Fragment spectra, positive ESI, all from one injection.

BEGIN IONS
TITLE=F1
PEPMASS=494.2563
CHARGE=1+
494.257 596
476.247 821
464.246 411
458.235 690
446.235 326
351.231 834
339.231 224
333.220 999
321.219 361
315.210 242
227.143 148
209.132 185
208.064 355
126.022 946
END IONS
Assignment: Composition C26H40NO6S+; not identified further. Class: Steroids and steroid derivatives. Retention time: 9.1 min.
Peak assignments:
  494.257 = C26H40NO6S+ (precursor)
  476.247 = C26H38NO5S+
  464.246 = C25H38NO5S+
  458.235 = C26H36NO4S+
  446.235 = C25H36NO4S+
  351.231 = C24H31O2+
  339.231 = C23H31O2+
  333.220 = C24H29O+
  315.210 = C24H27+
  227.143 = C16H19O+
  209.132 = C16H17+
  208.064 = C7H14NO4S+
  126.022 = C2H8NO3S+

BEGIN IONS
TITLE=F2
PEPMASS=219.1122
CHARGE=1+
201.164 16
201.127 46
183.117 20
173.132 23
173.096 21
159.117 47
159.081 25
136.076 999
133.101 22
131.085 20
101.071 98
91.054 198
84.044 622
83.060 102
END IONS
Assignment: Composition C12H15N2O2+; not identified further. Retention time: 9.2 min.
Peak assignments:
  136.076 = C8H10NO+
  101.071 = C4H9N2O+
  91.054 = C7H7+
  84.044 = C4H6NO+
  83.060 = C4H7N2+

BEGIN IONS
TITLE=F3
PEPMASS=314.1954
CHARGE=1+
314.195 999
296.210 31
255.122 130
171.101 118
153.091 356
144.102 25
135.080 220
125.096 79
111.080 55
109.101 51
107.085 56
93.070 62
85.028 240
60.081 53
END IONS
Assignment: Level 3: CAR 9:2;O | C16H27NO5 | [M+H]+. The places of the oxygens and of any double bond are not determined. Retention time: 9.2 min.
Peak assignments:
  314.195 = C16H28NO5+ (precursor)
  255.122 = C13H19O5+
  171.101 = C9H15O3+
  153.091 = C9H13O2+
  144.102 = C7H14NO2+
  135.080 = C9H11O+
  125.096 = C8H13O+
  111.080 = C7H11O+
  109.101 = C8H13+
  107.085 = C8H11+
  93.070 = C7H9+
  85.028 = C4H5O2+
  60.081 = C3H10N+

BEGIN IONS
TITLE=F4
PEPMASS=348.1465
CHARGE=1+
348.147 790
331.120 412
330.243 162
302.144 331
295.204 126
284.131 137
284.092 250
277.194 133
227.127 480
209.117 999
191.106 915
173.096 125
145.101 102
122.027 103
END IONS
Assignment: C15H26NO6S+; most likely C15H25NO6S as [M+H]+. No structure assigned. Retention time: 9.3 min.
Peak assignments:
  348.147 = C15H26NO6S+ (precursor)
  331.120 = C15H23O6S+
  284.131 = C14H22NO3S+
  227.127 = C12H19O4+
  209.117 = C12H17O3+
  191.106 = C12H15O2+
  173.096 = C12H13O+
  145.101 = C11H13+
  122.027 = C3H8NO2S+

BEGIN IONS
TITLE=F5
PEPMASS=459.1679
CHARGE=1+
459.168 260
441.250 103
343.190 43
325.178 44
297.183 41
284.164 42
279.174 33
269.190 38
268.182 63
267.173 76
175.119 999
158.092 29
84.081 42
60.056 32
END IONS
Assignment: Not annotated. Retention time: 9.2 min.

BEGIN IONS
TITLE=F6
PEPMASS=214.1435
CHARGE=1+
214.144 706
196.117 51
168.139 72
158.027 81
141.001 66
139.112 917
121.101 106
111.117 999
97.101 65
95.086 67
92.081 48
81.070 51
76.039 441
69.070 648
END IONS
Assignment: Composition C11H20NO3+; not identified further. Class: Carboxylic acids and derivatives. Retention time: 9.5 min.
Peak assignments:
  214.144 = C11H20NO3+ (precursor)
  168.139 = C10H18NO+
  139.112 = C9H15O+
  121.101 = C9H13+
  111.117 = C8H15+
  97.101 = C7H13+
  95.086 = C7H11+
  81.070 = C6H9+
  76.039 = C2H6NO2+
  69.070 = C5H9+

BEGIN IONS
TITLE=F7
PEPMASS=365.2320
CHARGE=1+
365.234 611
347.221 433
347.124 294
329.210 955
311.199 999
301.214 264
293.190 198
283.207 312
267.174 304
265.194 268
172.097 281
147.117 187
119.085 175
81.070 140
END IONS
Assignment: Composition C21H33O5+; not identified further. Retention time: 9.2 min.
Peak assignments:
  365.234 = C21H33O5+ (precursor)
  347.221 = C21H31O4+
  329.210 = C21H29O3+
  311.199 = C21H27O2+
  293.190 = C21H25O+
  267.174 = C19H23O+
  265.194 = C20H25+
  147.117 = C11H15+
  119.085 = C9H11+
  81.070 = C6H9+

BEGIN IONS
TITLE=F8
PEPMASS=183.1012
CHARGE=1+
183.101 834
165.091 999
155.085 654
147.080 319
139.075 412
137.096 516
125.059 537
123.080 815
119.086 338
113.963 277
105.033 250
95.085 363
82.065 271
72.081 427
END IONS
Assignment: Composition C10H15O3+; not identified further. Retention time: 9.1 min.
Peak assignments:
  183.101 = C10H15O3+ (precursor)
  165.091 = C10H13O2+
  147.080 = C10H11O+
  139.075 = C8H11O2+
  137.096 = C9H13O+
  125.059 = C7H9O2+
  123.080 = C8H11O+
  119.086 = C9H11+
  105.033 = C7H5O+
  95.085 = C7H11+

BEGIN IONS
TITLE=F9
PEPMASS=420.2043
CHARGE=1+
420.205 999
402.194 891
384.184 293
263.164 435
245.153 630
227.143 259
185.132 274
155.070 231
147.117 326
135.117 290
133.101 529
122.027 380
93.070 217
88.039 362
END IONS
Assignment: C19H34NO7S+; most likely C19H33NO7S as [M+H]+. No structure assigned. Retention time: 9.4 min.
Peak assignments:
  420.205 = C19H34NO7S+ (precursor)
  402.194 = C19H32NO6S+
  384.184 = C19H30NO5S+
  263.164 = C16H23O3+
  245.153 = C16H21O2+
  227.143 = C16H19O+
  185.132 = C14H17+
  155.070 = C8H11O3+
  147.117 = C11H15+
  135.117 = C10H15+
  133.101 = C10H13+
  122.027 = C3H8NO2S+
  93.070 = C7H9+
  88.039 = C3H6NO2+

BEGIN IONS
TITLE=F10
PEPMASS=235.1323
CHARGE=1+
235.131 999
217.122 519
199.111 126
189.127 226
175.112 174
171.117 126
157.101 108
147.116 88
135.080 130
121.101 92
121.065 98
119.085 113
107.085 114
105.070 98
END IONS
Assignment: Composition C14H19O3+; not identified further. Retention time: 9.3 min.
Peak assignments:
  235.131 = C14H19O3+ (precursor)
  217.122 = C14H17O2+
  199.111 = C14H15O+
  189.127 = C13H17O+
  175.112 = C12H15O+
  171.117 = C13H15+
  157.101 = C12H13+
  147.116 = C11H15+
  135.080 = C9H11O+
  121.101 = C9H13+
  121.065 = C8H9O+
  119.085 = C9H11+
  107.085 = C8H11+
  105.070 = C8H9+

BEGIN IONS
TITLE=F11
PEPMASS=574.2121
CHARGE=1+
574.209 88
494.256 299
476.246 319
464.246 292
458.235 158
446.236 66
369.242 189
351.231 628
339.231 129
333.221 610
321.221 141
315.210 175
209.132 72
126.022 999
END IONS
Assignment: Composition C26H40NO9S2+; not identified further. Retention time: 9.3 min.
Peak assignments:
  574.209 = C26H40NO9S2+ (precursor)
  494.256 = C26H40NO6S+
  476.246 = C26H38NO5S+
  464.246 = C25H38NO5S+
  446.236 = C25H36NO4S+
  369.242 = C24H33O3+
  351.231 = C24H31O2+
  339.231 = C23H31O2+
  333.221 = C24H29O+
  321.221 = C23H29O+
  315.210 = C24H27+
  209.132 = C16H17+
  126.022 = C2H8NO3S+

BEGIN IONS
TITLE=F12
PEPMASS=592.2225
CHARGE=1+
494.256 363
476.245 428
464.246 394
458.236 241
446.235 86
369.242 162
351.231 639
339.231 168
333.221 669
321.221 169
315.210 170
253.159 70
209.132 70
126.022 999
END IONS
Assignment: Composition C26H42NO10S2+; not identified further. Retention time: 9.2 min.
Peak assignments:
  494.256 = C26H40NO6S+
  464.246 = C25H38NO5S+
  446.235 = C25H36NO4S+
  369.242 = C24H33O3+
  351.231 = C24H31O2+
  339.231 = C23H31O2+
  333.221 = C24H29O+
  321.221 = C23H29O+
  315.210 = C24H27+
  253.159 = C18H21O+
  209.132 = C16H17+
  126.022 = C2H8NO3S+

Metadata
Species: Homo sapiens
Method: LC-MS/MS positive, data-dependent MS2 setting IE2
Material: meconium
Project: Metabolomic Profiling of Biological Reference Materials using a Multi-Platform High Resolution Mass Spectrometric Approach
